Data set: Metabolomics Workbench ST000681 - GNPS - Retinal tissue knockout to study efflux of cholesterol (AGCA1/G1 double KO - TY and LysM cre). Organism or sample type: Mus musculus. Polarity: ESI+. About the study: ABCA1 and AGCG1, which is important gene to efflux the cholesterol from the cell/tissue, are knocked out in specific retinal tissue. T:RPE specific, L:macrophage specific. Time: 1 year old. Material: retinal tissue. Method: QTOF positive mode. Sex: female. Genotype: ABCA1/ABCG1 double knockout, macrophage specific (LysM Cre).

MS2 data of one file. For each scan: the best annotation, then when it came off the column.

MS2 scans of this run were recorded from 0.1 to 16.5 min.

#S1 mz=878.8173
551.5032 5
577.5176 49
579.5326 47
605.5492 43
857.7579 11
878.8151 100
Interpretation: Level 3: TG 52:1 | C55H104O6 | [M+NH4]+. Only the total of carbons and double bonds is known. It comes off at 645 s.
Annotated peaks: m/z 551.5032 C35H67O4+; m/z 577.5176 C37H69O4+; m/z 579.5326 C37H71O4+; m/z 605.5492 C39H73O4+; m/z 878.8151 precursor

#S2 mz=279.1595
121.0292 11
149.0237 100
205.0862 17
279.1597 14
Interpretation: C16H23O4+; most likely C16H22O4 as [M+H]+. No structure assigned. Likely class: Benzene and substituted derivatives. It comes off at 482 s.
Candidates for C16H22O4 [M+H]+, with the chance of each: Octyl hydrogen phthalate, CCCCCCCCOC(=O)c1ccccc1C(=O)O, p=0.44; Dibutyl phthalate, CCCCOC(=O)c1ccccc1C(=O)OCCCC, p=0.11; Diisobutyl phthalate, CC(C)COC(=O)c1ccccc1C(=O)OCC(C)C, p=0.03; none of these, p=0.42
Annotated peaks: m/z 121.0292 C7H5O2+; m/z 149.0237 C8H5O3+; m/z 205.0862 C12H13O3+; m/z 279.1597 precursor

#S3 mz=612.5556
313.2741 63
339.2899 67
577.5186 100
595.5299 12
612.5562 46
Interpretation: DG 16:0_18:1, C37H70O5, [M+NH4]+; diacylglycerol by its class-specific fragments. Double-bond positions are not determined. It comes off at 474 s.
Annotated peaks: m/z 313.2741 C19H37O3+; m/z 339.2899 C21H39O3+; m/z 577.5186 C37H69O4+; m/z 595.5299 C37H71O5+; m/z 612.5562 precursor

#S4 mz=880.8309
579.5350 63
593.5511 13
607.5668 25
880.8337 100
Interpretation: [M+NH4]+ of TG 52:0, C55H106O6 (rule-based lipid annotation). Only the total of carbons and double bonds is known. It comes off at 660 s.
Annotated peaks: m/z 579.5350 C37H71O4+; m/z 593.5511 C38H73O4+; m/z 607.5668 C39H75O4+; m/z 880.8337 precursor

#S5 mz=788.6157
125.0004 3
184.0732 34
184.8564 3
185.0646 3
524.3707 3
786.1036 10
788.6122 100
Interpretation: Level 3: PC 36:1 | C44H86NO8P | [M+H]+. Only the total of carbons and double bonds is known. It comes off at 428 s.
Annotated peaks: m/z 125.0004 C2H6O4P+; m/z 184.0732 C5H15NO4P+; m/z 524.3707 C26H55NO7P+; m/z 788.6122 precursor

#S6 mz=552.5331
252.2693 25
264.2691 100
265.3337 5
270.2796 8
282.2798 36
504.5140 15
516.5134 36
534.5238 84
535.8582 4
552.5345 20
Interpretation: [M+H]+ of Cer 18:1;O2/17:0, C35H69NO3 (rule-based lipid annotation). Double-bond positions are not determined. It comes off at 423 s.
Annotated peaks: m/z 252.2693 C17H34N+; m/z 264.2691 C18H34N+; m/z 270.2796 C17H36NO+; m/z 282.2798 C18H36NO+; m/z 504.5140 C34H66NO+; m/z 516.5134 C35H66NO+; m/z 534.5238 C35H68NO2+; m/z 552.5345 precursor

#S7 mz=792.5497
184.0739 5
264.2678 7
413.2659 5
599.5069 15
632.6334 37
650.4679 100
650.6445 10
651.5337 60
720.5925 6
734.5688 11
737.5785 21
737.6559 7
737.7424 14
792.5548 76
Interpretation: Fragments are those of a phosphatidylethanolamine. Mass fits PE 40:6, C45H78NO8P, as [M+H]+. Only the total of carbons and double bonds is known. It comes off at 536 s.
Annotated peaks: m/z 264.2678 C18H34N+; m/z 413.2659 C19H42O7P+; m/z 599.5069 C39H67O4+; m/z 792.5548 precursor

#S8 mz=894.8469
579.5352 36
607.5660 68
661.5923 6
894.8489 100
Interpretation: Lipid: TG 53:0 (C56H108O6, [M+NH4]+). Sum composition; the individual chains are not resolved. It comes off at 664 s.
Annotated peaks: m/z 579.5352 C37H71O4+; m/z 607.5660 C39H75O4+; m/z 894.8489 precursor

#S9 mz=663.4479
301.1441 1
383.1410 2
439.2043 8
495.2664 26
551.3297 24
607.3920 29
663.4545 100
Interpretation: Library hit: Tris(2,4-di-tert-butylphenyl)phosphate; C42H63O4P; [M+H]+; O(c1ccc(C(C)(C)C)cc1C(C)(C)C)P(=O)(Oc1ccc(C(C)(C)C)cc1C(C)(C)C)Oc1ccc(C(C)(C)C)cc1C(C)(C)C. It comes off at 706 s.
Annotated peaks: m/z 383.1410 C22H24O4P+; m/z 439.2043 C26H32O4P+; m/z 495.2664 C30H40O4P+; m/z 551.3297 C34H48O4P+; m/z 607.3920 C38H56O4P+; m/z 663.4545 precursor

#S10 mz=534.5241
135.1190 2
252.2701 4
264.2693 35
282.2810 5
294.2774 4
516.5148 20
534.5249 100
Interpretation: The ion is C35H68NO2+. It comes off at 508 s.
Annotated peaks: m/z 252.2701 C17H34N+; m/z 264.2693 C18H34N+; m/z 282.2810 C18H36NO+; m/z 516.5148 C35H66NO+; m/z 534.5249 precursor

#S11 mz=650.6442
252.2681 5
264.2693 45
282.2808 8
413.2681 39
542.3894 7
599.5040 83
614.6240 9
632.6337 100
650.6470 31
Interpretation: Level 3: Cer 18:1;O2/24:0 | C42H83NO3 | [M+H]+. Double-bond positions are not determined. It comes off at 535 s.
Annotated peaks: m/z 252.2681 C17H34N+; m/z 264.2693 C18H34N+; m/z 282.2808 C18H36NO+; m/z 614.6240 C42H80NO+; m/z 632.6337 C42H82NO2+; m/z 650.6470 precursor
